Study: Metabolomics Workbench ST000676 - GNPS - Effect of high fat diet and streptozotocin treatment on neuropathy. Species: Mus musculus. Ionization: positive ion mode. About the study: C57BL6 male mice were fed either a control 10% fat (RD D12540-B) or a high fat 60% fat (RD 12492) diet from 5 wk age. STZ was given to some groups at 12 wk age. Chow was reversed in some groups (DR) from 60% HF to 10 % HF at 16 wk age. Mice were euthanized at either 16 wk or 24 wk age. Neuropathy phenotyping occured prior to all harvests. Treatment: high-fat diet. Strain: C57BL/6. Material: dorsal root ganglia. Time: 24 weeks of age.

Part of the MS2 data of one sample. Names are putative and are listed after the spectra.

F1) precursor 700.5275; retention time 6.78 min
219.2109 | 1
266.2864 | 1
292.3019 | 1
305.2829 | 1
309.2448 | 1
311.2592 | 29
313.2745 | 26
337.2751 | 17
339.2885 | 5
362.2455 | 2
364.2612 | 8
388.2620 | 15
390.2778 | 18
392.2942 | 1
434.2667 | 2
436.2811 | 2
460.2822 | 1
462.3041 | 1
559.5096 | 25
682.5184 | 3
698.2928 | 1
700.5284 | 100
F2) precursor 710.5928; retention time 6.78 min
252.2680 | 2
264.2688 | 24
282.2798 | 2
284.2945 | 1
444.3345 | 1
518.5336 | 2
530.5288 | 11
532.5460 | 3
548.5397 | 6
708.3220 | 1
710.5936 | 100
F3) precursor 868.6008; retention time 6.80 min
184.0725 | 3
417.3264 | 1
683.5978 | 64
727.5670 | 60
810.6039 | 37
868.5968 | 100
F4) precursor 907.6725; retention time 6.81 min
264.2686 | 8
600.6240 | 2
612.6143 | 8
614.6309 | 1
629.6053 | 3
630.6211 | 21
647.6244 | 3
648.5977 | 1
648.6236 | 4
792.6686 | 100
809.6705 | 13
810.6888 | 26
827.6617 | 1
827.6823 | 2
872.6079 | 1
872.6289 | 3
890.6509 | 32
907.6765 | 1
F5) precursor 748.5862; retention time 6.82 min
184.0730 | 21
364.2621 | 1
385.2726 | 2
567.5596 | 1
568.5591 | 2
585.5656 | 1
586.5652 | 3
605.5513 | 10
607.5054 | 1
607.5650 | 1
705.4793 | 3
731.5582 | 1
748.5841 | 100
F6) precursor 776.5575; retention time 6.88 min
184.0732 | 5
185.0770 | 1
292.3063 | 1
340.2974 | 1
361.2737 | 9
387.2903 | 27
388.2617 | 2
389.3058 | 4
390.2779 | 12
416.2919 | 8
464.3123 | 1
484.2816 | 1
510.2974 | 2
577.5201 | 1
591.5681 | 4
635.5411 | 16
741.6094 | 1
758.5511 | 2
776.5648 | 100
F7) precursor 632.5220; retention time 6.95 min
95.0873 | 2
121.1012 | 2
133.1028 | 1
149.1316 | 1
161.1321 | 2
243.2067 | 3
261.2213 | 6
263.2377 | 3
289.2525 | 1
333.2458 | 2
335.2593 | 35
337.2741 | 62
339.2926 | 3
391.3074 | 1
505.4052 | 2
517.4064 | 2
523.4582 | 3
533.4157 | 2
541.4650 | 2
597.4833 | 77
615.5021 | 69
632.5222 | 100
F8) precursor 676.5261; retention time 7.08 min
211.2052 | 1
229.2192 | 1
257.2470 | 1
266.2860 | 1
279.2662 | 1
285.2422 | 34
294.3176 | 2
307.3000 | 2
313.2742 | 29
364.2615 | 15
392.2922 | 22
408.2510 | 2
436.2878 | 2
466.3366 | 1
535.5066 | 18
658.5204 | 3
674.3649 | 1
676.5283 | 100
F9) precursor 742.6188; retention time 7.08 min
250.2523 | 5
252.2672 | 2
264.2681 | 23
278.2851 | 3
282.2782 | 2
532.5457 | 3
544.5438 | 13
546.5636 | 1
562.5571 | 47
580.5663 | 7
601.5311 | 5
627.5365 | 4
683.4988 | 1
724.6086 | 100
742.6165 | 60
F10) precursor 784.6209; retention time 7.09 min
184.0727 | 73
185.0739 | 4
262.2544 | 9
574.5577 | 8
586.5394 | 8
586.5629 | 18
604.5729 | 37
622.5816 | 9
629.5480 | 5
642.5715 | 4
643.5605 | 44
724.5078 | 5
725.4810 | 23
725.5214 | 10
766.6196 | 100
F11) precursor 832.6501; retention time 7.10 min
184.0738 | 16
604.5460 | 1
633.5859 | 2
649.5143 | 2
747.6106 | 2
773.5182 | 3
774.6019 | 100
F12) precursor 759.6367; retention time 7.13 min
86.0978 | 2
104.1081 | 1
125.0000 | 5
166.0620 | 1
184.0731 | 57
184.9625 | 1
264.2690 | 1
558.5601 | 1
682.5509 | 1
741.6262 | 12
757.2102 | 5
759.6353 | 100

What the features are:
F1 (700.5275): C39H75NO7P+; most likely C39H74NO7P as [M+H]+. No structure assigned.
Assigned peaks: 292.3019 C20H38N+; 311.2592 C19H35O3+; 313.2745 C19H37O3+; 337.2751 C21H37O3+; 339.2885 C21H39O3+; 388.2620 C20H39NO4P+; 390.2778 C20H41NO4P+; 434.2667 C21H41NO6P+; 436.2811 C21H43NO6P+; 460.2822 C23H43NO6P+; 559.5096 C37H67O3+; 682.5184 C39H73NO6P+; 700.5284 C39H75NO7P+ precursor
F2 (710.5928): Composition C42H80NO7+; not identified further.
Assigned peaks: 252.2680 C17H34N+; 264.2688 C18H34N+; 282.2798 C18H36NO+; 530.5288 C36H68NO+; 532.5460 C36H70NO+; 548.5397 C36H70NO2+; 710.5936 C42H80NO7+ precursor
F3 (868.6008): PS 42:4, C48H86NO10P, [M+H]+; phosphatidylserine by its class-specific fragments. Sum composition; the individual chains are not resolved.
Assigned peaks: 683.5978 C45H79O4+; 868.5968 C48H87NO10P+ precursor
F4 (907.6725): C48H95N2O11S+; most likely C48H91NO11S as [M+NH4]+. No structure assigned. Class: Sphingolipids.
Assigned peaks: 264.2686 C18H34N+; 612.6143 C39H82NOS+; 630.6211 C42H80NO2+
F5 (748.5862): PC 33:0, C41H82NO8P, [M+H]+; phosphatidylcholine by its class-specific fragments. Only the total of carbons and double bonds is known.
Assigned peaks: 184.0730 C5H15NO4P+; 605.5513 C39H73O4+; 607.5054 C34H72O6P+; 748.5841 C41H83NO8P+ precursor
F6 (776.5575): Composition C45H79NO7P+; not identified further. Class: Glycerophospholipids.
Assigned peaks: 184.0732 C5H15NO4P+; 361.2737 C23H37O3+; 387.2903 C25H39O3+; 389.3058 C25H41O3+; 484.2816 C25H43NO6P+; 510.2974 C27H45NO6P+; 591.5681 C39H75O3+; 635.5411 C43H71O3+; 758.5511 C45H77NO6P+; 776.5648 C45H79NO7P+ precursor
F7 (632.5220): [M+NH4]+ of DG 18:2_18:3, C39H66O5 (rule-based lipid annotation).
Assigned peaks: 261.2213 C18H29O+; 263.2377 C18H31O+; 335.2593 C21H35O3+; 337.2741 C21H37O3+; 597.4833 C39H65O4+; 615.5021 C39H67O5+; 632.5222 C39H70NO5+ precursor
F8 (676.5261): C37H75NO7P+; most likely C37H74NO7P as [M+H]+. No structure assigned. Class: Glycerophospholipids.
Assigned peaks: 285.2422 C17H33O3+; 294.3176 C20H40N+; 307.3000 C21H39O+; 313.2742 C19H37O3+; 392.2922 C20H43NO4P+; 408.2510 C19H39NO6P+; 535.5066 C35H67O3+; 658.5204 C37H73NO6P+; 676.5283 C37H75NO7P+ precursor
F9 (742.6188): Lipid HexCer 37:1;O2 (C43H83NO8, [M+H]+); chains and positions are not fixed.
Assigned peaks: 250.2523 C17H32N+; 264.2681 C18H34N+; 544.5438 C37H70NO+; 562.5571 C37H72NO2+; 580.5663 C37H74NO3+; 724.6086 C43H82NO7+; 742.6165 C43H84NO8+ precursor
F10 (784.6209): Level 4: C45H87NO7P+.
Assigned peaks: 184.0727 C5H15NO4P+; 262.2544 C18H32N+; 574.5577 C38H72NO2+; 629.5480 C41H73O4+
F11 (832.6501): Unassigned.
F12 (759.6367): Level 3: SM 38:1;O2 | C43H87N2O6P | [M+H]+.
Assigned peaks: 125.0000 C2H6O4P+; 184.0731 C5H15NO4P+; 741.6262 C43H86N2O5P+; 759.6353 C43H88N2O6P+ precursor
